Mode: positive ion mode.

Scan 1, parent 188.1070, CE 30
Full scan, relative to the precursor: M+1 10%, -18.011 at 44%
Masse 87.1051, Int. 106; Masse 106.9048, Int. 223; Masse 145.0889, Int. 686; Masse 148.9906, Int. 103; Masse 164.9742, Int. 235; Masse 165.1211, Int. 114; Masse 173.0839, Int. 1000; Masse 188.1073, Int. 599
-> Ion formula C12H14NO+; adduct and structure open. Retention 11.7 min.
Fragment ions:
- 188.1073: C12H14NO+ (precursor)
- 173.0839: C11H11NO+•
- 145.0889: C10H11N+•

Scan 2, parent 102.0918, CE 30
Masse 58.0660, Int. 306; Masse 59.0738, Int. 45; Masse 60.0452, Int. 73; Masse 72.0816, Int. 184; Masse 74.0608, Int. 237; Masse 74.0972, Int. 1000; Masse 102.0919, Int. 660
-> Ion formula C5H12NO+; adduct and structure open. Retention 11.5 min.
Fragment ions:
- 102.0919: C5H12NO+ (precursor)
- 74.0972: C4H12N+
- 74.0608: C3H8NO+
- 72.0816: C4H10N+
- 60.0452: C2H6NO+
- 58.0660: C3H8N+

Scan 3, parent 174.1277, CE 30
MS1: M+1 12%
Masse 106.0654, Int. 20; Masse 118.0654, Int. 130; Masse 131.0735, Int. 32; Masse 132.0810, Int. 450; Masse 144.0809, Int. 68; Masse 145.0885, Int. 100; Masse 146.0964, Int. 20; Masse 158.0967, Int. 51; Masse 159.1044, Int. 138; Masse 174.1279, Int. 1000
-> 2,2,4-Trimethyl-1,2-dihydroquinoline, C12H15N, [M+H]+, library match (level 2). SMILES C1(C)(C)C=C(C)c2ccccc2N1. Belongs to Organoheterocyclic compounds > Quinolines and derivatives. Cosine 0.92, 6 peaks. Retention 11.9 min.
Fragment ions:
- 174.1279: C12H16N+ (precursor)
- 159.1044: C11H13N+•
- 158.0967: C11H12N+
- 145.0885: C10H11N+•
- 144.0809: C10H10N+
- 132.0810: C9H10N+
- 118.0654: C8H8N+

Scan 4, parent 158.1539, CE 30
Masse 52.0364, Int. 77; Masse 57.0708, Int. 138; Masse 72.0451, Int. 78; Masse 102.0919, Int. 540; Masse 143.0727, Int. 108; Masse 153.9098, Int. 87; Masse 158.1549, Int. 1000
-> Ion formula C9H20NO+; adduct and structure open. Retention 11.7 min.
Possible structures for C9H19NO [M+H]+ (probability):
- N,N-dibutylformamide, CCCCN(C=O)CCCC, p=0.49
- N-tert-butyl-2,2-dimethylpropanamide, CC(C)(C)NC(=O)C(C)(C)C, p=0.05
- none of these, p=0.46
Fragment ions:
- 158.1549: C9H20NO+ (precursor)
- 102.0919: C5H12NO+
- 72.0451: C3H6NO+
- 57.0708: C4H9+

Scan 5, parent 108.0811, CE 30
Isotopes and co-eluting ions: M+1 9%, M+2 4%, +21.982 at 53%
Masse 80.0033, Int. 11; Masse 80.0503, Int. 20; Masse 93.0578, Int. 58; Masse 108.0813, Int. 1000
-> Ion formula C7H10N+; adduct and structure open. Retention 11.6 min.
Possible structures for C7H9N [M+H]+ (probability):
- 3-ethylpyridine, CCc1cccnc1, p=0.37
- 4-Methylaniline, Cc1ccc(N)cc1, p=0.14
- N-Methylaniline, CNc1ccccc1, p=0.08
- none of these, p=0.41
Fragment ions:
- 108.0813: C7H10N+ (precursor)
- 93.0578: C6H7N+•
- 80.0503: C5H6N+

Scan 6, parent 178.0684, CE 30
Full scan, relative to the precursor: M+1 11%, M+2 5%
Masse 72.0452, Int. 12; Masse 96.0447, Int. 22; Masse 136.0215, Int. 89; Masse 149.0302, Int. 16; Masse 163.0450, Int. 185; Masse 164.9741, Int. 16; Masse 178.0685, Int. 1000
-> C10H12NS+; most likely C10H11NS as [M+H]+. No structure assigned. Retention 11.8 min.
Possible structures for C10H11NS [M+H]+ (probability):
- 2-propan-2-yl-1,3-benzothiazole, CC(C)c1nc2ccccc2s1, p=0.07
- 2-propan-2-ylthieno[2,3-b]pyridine, CC(C)c1cc2cccnc2s1, p=0.04
- none of these, p=0.89
Fragment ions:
- 178.0685: C10H12NS+ (precursor)
- 163.0450: C9H9NS+•
- 136.0215: C7H6NS+

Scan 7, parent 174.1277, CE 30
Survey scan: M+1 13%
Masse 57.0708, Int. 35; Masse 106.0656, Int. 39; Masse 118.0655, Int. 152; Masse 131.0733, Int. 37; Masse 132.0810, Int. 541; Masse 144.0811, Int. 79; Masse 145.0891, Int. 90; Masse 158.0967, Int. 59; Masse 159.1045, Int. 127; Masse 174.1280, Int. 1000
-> [M+H]+, C12H15N, CC1=CC(C)(C)Nc2ccccc21, 2,2,4-Trimethyl-1,2-dihydroquinoline [level 2]. Class: Organoheterocyclic compounds / Quinolines and derivatives. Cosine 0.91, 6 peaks. Retention 11.7 min.
Fragment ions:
- 174.1280: C12H16N+ (precursor)
- 159.1045: C11H13N+•
- 158.0967: C11H12N+
- 145.0891: C10H11N+•
- 144.0811: C10H10N+
- 132.0810: C9H10N+
- 118.0655: C8H8N+

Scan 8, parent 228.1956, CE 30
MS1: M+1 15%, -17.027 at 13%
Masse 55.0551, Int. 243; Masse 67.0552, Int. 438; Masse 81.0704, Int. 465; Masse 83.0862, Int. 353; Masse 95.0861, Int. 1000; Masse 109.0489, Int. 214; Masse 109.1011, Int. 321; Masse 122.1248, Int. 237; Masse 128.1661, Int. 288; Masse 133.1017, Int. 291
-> Ion formula C13H26NO2+; adduct and structure open. Retention 11.6 min.
Fragment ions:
- 133.1017: C10H13+
- 109.1011: C8H13+
- 95.0861: C7H11+
- 83.0862: C6H11+
- 81.0704: C6H9+
- 67.0552: C5H7+
- 55.0551: C4H7+

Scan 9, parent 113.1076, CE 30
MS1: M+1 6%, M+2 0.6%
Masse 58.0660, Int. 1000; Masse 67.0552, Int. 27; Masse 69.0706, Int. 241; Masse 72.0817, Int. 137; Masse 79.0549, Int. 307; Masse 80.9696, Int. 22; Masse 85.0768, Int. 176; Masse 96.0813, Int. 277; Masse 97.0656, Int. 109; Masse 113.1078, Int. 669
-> C6H13N2+; most likely C6H12N2 as [M+H]+. No structure assigned. Retention 11.5 min.
Fragment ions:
- 113.1078: C6H13N2+ (precursor)
- 96.0813: C6H10N+
- 85.0768: C4H9N2+
- 72.0817: C4H10N+
- 69.0706: C5H9+
- 58.0660: C3H8N+

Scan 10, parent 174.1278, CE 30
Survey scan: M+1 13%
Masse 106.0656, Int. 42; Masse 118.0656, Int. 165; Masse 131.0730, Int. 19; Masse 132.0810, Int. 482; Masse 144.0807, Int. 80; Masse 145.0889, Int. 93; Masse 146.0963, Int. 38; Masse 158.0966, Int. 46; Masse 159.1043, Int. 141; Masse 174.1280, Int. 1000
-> Neutral formula C12H15N ([M+H]+); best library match 2,2,4-Trimethyl-1,2-dihydroquinoline, SMILES CC1=CC(C)(C)Nc2ccccc21. Compound class: Organoheterocyclic compounds > Quinolines and derivatives. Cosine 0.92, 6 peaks. Retention 11.8 min.
Fragment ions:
- 174.1280: C12H16N+ (precursor)
- 159.1043: C11H13N+•
- 158.0966: C11H12N+
- 145.0889: C10H11N+•
- 144.0807: C10H10N+
- 132.0810: C9H10N+
- 118.0656: C8H8N+

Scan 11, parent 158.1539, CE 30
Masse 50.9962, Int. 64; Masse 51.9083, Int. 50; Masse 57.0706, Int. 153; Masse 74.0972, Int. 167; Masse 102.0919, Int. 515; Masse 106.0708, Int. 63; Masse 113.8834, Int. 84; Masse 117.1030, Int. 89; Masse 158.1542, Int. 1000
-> C9H20NO+; most likely C9H19NO as [M+H]+. No structure assigned. Retention 11.5 min.
Possible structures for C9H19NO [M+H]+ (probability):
- isovaleryl diethylamide, CCN(CC)C(=O)CC(C)C, p=0.08
- N,N-diethylpentanamide, CCCCC(=O)N(CC)CC, p=0.04
- N-(2-methylpropyl)pentanamide, CCCCC(=O)NCC(C)C, p=0.03
- none of these, p=0.85
Fragment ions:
- 158.1542: C9H20NO+ (precursor)
- 102.0919: C5H12NO+
- 74.0972: C4H12N+
- 57.0706: C4H9+

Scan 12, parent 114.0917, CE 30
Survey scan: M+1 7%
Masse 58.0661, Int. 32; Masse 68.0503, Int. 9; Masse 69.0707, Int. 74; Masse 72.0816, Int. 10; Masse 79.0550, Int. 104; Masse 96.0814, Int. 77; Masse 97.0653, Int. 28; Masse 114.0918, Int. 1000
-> Ion formula C6H12NO+; adduct and structure open. Retention 11.8 min.
Fragment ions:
- 114.0918: C6H12NO+ (precursor)
- 97.0653: C6H9O+
- 96.0814: C6H10N+
- 79.0550: C6H7+
- 72.0816: C4H10N+
- 69.0707: C5H9+
- 68.0503: C4H6N+
- 58.0661: C3H8N+

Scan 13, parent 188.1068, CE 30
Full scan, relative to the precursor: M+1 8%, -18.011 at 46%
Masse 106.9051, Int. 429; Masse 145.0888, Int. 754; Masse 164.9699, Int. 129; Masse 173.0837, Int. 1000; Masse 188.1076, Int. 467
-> Ion formula C12H14NO+; adduct and structure open. Retention 11.6 min.
Fragment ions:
- 188.1076: C12H14NO+ (precursor)
- 173.0837: C11H11NO+•
- 145.0888: C10H11N+•

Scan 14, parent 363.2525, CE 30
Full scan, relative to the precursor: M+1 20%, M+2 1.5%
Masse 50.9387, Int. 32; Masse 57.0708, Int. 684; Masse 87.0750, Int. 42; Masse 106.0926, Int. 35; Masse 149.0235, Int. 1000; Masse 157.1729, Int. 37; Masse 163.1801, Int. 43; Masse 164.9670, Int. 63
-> Ion formula C22H35O4+; adduct and structure open. Class: Benzene and substituted derivatives. Retention 11.5 min.
Possible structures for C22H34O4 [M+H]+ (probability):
- Diheptyl phthalate, CCCCCCCOC(=O)c1ccccc1C(=O)OCCCCCCC, p=0.14
- Diisoheptyl phthalate, CC(C)CCCCOC(=O)c1ccccc1C(=O)OCCCCC(C)C, p=0.12
- 2-(12-methyltridecoxycarbonyl)benzoic acid, CC(C)CCCCCCCCCCCOC(=O)c1ccccc1C(=O)O, p=0.05
- none of these, p=0.69
Fragment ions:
- 149.0235: C8H5O3+
- 57.0708: C4H9+

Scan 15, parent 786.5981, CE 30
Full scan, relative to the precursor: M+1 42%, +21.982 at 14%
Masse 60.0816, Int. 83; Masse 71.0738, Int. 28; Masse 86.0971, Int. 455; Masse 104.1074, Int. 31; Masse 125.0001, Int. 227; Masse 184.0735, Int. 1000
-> phosphatidylcholine; PC 36:2; C44H84NO8P; [M+H]+. Sum composition; the individual chains are not resolved. Retention 11.8 min.
Fragment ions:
- 184.0735: C5H15NO4P+
- 125.0001: C2H6O4P+
- 86.0971: C5H12N+
- 60.0816: C3H10N+

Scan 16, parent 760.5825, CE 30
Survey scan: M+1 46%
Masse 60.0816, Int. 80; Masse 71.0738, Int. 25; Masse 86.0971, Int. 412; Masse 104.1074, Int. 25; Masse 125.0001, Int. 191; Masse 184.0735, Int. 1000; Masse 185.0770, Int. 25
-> Lipid: PC 34:1 (C42H82NO8P, [M+H]+). Sum composition; the individual chains are not resolved. Retention 11.8 min.
Fragment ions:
- 184.0735: C5H15NO4P+
- 125.0001: C2H6O4P+
- 86.0971: C5H12N+
- 60.0816: C3H10N+

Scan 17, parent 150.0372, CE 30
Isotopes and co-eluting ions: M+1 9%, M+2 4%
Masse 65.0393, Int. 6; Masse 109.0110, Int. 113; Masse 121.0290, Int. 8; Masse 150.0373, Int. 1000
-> Ion formula C8H8NS+; adduct and structure open. Class: Benzothiazoles. Retention 11.8 min.
Fragment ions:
- 150.0373: C8H8NS+ (precursor)
- 109.0110: C6H5S+
- 65.0393: C5H5+

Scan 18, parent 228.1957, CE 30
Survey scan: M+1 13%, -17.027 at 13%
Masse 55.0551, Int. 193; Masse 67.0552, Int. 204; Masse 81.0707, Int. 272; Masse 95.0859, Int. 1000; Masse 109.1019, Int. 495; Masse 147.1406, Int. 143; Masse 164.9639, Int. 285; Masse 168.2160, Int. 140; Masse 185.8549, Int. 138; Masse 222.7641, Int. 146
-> Ion formula C13H26NO2+; adduct and structure open. Retention 11.5 min.
Fragment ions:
- 109.1019: C8H13+
- 95.0859: C7H11+
- 81.0707: C6H9+
- 67.0552: C5H7+
- 55.0551: C4H7+

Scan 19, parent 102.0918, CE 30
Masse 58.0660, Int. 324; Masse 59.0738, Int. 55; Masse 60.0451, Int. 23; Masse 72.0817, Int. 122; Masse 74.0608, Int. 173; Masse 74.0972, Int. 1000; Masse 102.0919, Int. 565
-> Ion formula C5H12NO+; adduct and structure open. Retention 11.8 min.
Fragment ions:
- 102.0919: C5H12NO+ (precursor)
- 74.0972: C4H12N+
- 74.0608: C3H8NO+
- 72.0817: C4H10N+
- 58.0660: C3H8N+

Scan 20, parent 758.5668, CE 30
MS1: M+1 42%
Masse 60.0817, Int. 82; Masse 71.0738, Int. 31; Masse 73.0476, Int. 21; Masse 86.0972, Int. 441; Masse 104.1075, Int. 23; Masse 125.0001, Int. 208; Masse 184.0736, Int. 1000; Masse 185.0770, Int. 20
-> PC 34:2, C42H80NO8P, [M+H]+; phosphatidylcholine by its class-specific fragments. Retention 11.7 min.
Fragment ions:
- 184.0736: C5H15NO4P+
- 125.0001: C2H6O4P+
- 86.0972: C5H12N+
- 60.0817: C3H10N+

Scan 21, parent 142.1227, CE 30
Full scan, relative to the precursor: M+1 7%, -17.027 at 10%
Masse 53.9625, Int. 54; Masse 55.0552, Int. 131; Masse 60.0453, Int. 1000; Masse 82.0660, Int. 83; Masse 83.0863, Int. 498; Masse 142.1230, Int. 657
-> C8H16NO+; most likely C8H15NO as [M+H]+. No structure assigned. Retention 11.6 min.
Possible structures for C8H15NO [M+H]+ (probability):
- N-Cyclohexylacetamide, CC(=O)NC1CCCCC1, p=0.47
- none of these, p=0.53
Fragment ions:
- 142.1230: C8H16NO+ (precursor)
- 83.0863: C6H11+
- 82.0660: C5H8N+
- 60.0453: C2H6NO+
- 55.0552: C4H7+

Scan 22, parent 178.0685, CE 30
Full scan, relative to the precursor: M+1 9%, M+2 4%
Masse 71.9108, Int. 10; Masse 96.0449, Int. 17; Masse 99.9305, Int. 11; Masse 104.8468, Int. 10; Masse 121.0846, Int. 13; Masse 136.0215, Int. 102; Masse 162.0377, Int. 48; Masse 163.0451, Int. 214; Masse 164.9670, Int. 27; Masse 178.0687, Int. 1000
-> C10H12NS+; most likely C10H11NS as [M+H]+. No structure assigned. Retention 11.6 min.
Possible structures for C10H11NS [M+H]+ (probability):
- 2-propan-2-yl-1,3-benzothiazole, CC(C)c1nc2ccccc2s1, p=0.07
- 2-propan-2-ylthieno[2,3-b]pyridine, CC(C)c1cc2cccnc2s1, p=0.04
- none of these, p=0.89
Fragment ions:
- 178.0687: C10H12NS+ (precursor)
- 163.0451: C9H9NS+•
- 162.0377: C9H8NS+
- 136.0215: C7H6NS+

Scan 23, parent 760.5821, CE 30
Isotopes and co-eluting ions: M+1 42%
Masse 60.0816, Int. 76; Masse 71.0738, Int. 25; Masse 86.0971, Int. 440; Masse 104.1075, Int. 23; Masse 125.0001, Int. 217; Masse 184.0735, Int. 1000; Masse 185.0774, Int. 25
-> [M+H]+ of PC 34:1, C42H82NO8P (rule-based lipid annotation). Retention 11.5 min.
Fragment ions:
- 184.0735: C5H15NO4P+
- 125.0001: C2H6O4P+
- 86.0971: C5H12N+
- 60.0816: C3H10N+

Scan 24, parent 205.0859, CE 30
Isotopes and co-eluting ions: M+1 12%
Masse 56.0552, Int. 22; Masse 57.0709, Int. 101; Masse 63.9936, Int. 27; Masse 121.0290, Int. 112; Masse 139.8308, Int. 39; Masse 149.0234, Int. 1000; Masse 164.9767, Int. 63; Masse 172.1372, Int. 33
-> Ion formula C12H13O3+; adduct and structure open. Class: Benzene and substituted derivatives. Retention 11.8 min.
Fragment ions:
- 149.0234: C8H5O3+
- 121.0290: C7H5O2+
- 57.0709: C4H9+

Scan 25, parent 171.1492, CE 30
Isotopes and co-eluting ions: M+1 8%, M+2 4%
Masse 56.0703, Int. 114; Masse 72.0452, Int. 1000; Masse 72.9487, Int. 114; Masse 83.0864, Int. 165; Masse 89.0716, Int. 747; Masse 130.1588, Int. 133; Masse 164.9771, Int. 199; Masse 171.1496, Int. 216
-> C9H19N2O+; most likely C9H18N2O as [M+H]+. No structure assigned. Retention 11.6 min.
Possible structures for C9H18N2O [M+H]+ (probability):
- 3-Cyclohexyl-1,1-dimethylurea, CN(C)C(=O)NC1CCCCC1, p=0.34
- none of these, p=0.66
Fragment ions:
- 171.1496: C9H19N2O+ (precursor)
- 89.0716: C3H9N2O+
- 83.0864: C6H11+
- 72.0452: C3H6NO+

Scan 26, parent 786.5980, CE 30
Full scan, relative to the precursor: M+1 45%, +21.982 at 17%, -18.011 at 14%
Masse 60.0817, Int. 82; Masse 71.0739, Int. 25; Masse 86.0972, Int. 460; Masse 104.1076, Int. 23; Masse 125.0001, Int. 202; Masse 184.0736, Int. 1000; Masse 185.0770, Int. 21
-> [M+H]+ of PC 36:2, C44H84NO8P (rule-based lipid annotation). Sum composition; the individual chains are not resolved. Retention 11.7 min.
Fragment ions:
- 184.0736: C5H15NO4P+
- 125.0001: C2H6O4P+
- 86.0972: C5H12N+
- 60.0817: C3H10N+

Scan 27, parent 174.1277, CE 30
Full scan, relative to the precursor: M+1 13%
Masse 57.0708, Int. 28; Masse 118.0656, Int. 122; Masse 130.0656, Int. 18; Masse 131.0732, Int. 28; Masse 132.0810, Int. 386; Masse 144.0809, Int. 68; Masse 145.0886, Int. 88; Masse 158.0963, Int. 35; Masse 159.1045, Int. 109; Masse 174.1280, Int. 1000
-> Putatively 2,2,4-Trimethyl-1,2-dihydroquinoline (C12H15N, [M+H]+): CC1=CC(C)(C)Nc2ccccc21 Isomers are not excluded. (Organoheterocyclic compounds > Quinolines and derivatives). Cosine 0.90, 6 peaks. Retention 11.5 min.
Fragment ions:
- 174.1280: C12H16N+ (precursor)
- 159.1045: C11H13N+•
- 158.0963: C11H12N+
- 145.0886: C10H11N+•
- 144.0809: C10H10N+
- 132.0810: C9H10N+
- 118.0656: C8H8N+

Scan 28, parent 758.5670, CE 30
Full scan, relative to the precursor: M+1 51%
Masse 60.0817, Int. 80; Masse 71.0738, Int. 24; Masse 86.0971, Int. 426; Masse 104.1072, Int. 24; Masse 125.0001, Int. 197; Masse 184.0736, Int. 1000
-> Level 3: PC 34:2 | C42H80NO8P | [M+H]+. Retention 11.8 min.
Fragment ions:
- 184.0736: C5H15NO4P+
- 125.0001: C2H6O4P+
- 86.0971: C5H12N+
- 60.0817: C3H10N+

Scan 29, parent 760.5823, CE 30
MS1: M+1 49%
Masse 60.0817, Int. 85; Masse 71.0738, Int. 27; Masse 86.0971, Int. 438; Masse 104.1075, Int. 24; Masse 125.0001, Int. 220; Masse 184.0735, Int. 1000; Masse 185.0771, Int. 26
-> Lipid: PC 34:1 (C42H82NO8P, [M+H]+). Retention 11.7 min.
Fragment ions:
- 184.0735: C5H15NO4P+
- 125.0001: C2H6O4P+
- 86.0971: C5H12N+
- 60.0817: C3H10N+

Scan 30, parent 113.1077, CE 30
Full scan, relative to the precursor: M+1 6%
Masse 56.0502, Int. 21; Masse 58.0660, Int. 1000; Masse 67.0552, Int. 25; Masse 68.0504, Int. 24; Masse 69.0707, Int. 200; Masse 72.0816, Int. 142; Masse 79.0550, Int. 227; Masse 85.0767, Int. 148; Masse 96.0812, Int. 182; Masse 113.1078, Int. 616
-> C6H13N2+; most likely C6H12N2 as [M+H]+. No structure assigned. Retention 11.7 min.
Fragment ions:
- 113.1078: C6H13N2+ (precursor)
- 96.0812: C6H10N+
- 85.0767: C4H9N2+
- 72.0816: C4H10N+
- 69.0707: C5H9+
- 58.0660: C3H8N+

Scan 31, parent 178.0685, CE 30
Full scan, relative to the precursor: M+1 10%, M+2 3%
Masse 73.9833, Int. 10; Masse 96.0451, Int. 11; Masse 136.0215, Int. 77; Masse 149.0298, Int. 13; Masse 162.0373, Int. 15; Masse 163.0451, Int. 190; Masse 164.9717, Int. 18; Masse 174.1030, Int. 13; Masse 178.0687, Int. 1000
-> C10H12NS+; most likely C10H11NS as [M+H]+. No structure assigned. Retention 11.7 min.
Possible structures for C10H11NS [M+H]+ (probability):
- 2-propan-2-yl-1,3-benzothiazole, CC(C)c1nc2ccccc2s1, p=0.07
- 2-propan-2-ylthieno[2,3-b]pyridine, CC(C)c1cc2cccnc2s1, p=0.04
- none of these, p=0.89
Fragment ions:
- 178.0687: C10H12NS+ (precursor)
- 163.0451: C9H9NS+•
- 162.0373: C9H8NS+
- 136.0215: C7H6NS+

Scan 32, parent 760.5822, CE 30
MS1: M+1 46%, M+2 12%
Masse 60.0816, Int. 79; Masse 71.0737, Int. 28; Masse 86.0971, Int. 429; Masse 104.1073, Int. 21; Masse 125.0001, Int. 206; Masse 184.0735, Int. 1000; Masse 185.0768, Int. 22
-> PC 34:1, C42H82NO8P, [M+H]+; phosphatidylcholine by its class-specific fragments. Retention 11.6 min.
Fragment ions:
- 184.0735: C5H15NO4P+
- 125.0001: C2H6O4P+
- 86.0971: C5H12N+
- 60.0816: C3H10N+

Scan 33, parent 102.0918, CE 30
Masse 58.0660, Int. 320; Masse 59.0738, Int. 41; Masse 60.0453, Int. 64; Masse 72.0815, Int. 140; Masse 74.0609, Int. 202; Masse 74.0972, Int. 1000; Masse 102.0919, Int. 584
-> Ion formula C5H12NO+; adduct and structure open. Retention 11.7 min.
Fragment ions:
- 102.0919: C5H12NO+ (precursor)
- 74.0972: C4H12N+
- 74.0609: C3H8NO+
- 72.0815: C4H10N+
- 60.0453: C2H6NO+
- 58.0660: C3H8N+

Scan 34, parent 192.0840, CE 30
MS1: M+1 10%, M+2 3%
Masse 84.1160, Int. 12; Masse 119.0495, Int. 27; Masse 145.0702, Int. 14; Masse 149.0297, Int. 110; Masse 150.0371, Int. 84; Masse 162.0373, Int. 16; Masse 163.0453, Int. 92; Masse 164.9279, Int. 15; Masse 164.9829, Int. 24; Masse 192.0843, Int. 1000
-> Ion formula C11H14NS+; adduct and structure open. Retention 11.9 min.
Fragment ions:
- 192.0843: C11H14NS+ (precursor)
- 163.0453: C9H9NS+•
- 162.0373: C9H8NS+
- 150.0371: C8H8NS+
- 149.0297: C8H7NS+•

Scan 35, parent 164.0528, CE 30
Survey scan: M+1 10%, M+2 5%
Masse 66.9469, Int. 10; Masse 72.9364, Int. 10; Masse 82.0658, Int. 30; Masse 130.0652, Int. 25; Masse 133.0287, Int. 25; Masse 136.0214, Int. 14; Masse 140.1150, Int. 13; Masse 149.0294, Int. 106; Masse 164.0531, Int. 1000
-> C9H10NS+; most likely C9H9NS as [M+H]+. No structure assigned. Retention 11.8 min.
Possible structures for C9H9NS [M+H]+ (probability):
- 2-ethyl-1,3-benzothiazole, CCc1nc2ccccc2s1, p=0.43
- none of these, p=0.57
Fragment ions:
- 164.0531: C9H10NS+ (precursor)
- 149.0294: C8H7NS+•
- 136.0214: C7H6NS+
- 130.0652: C9H8N+
- 82.0658: C5H8N+

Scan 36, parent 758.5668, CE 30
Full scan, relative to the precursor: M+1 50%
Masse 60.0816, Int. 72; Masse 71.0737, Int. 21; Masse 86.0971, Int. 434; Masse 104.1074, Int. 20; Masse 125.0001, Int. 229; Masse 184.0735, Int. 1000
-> Fragments are those of a phosphatidylcholine. Mass fits PC 34:2, C42H80NO8P, as [M+H]+. Only the total of carbons and double bonds is known. Retention 11.6 min.
Fragment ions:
- 184.0735: C5H15NO4P+
- 125.0001: C2H6O4P+
- 86.0971: C5H12N+
- 60.0816: C3H10N+

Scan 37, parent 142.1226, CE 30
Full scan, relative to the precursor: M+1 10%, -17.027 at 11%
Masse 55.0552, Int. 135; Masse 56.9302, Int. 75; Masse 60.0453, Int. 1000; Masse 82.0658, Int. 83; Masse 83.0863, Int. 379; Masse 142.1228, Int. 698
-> C8H16NO+; most likely C8H15NO as [M+H]+. No structure assigned. Retention 11.5 min.
Possible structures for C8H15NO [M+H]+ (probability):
- N-Cyclohexylacetamide, CC(=O)NC1CCCCC1, p=0.47
- none of these, p=0.53
Fragment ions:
- 142.1228: C8H16NO+ (precursor)
- 83.0863: C6H11+
- 82.0658: C5H8N+
- 60.0453: C2H6NO+
- 55.0552: C4H7+

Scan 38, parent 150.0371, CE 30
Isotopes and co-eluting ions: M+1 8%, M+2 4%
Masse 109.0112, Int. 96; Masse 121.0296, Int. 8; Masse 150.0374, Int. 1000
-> Ion formula C8H8NS+; adduct and structure open. Class: Benzothiazoles. Retention 11.6 min.
Fragment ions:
- 150.0374: C8H8NS+ (precursor)
- 109.0112: C6H5S+

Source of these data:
Species: Homo sapiens
MS platform: Thermo Q Exactive Orbitrap
Strain: 5637 bladder cancer cell line
Time: 24 h
Method: positive mode, reversed phase
Material: cultured cells
Sample: treatment: Hypoxia plus glucose restriction; chromatography: Reversed phase; Acquity UPLC HSS T3 (150 x 2.1mm,1.8um)
Dataset: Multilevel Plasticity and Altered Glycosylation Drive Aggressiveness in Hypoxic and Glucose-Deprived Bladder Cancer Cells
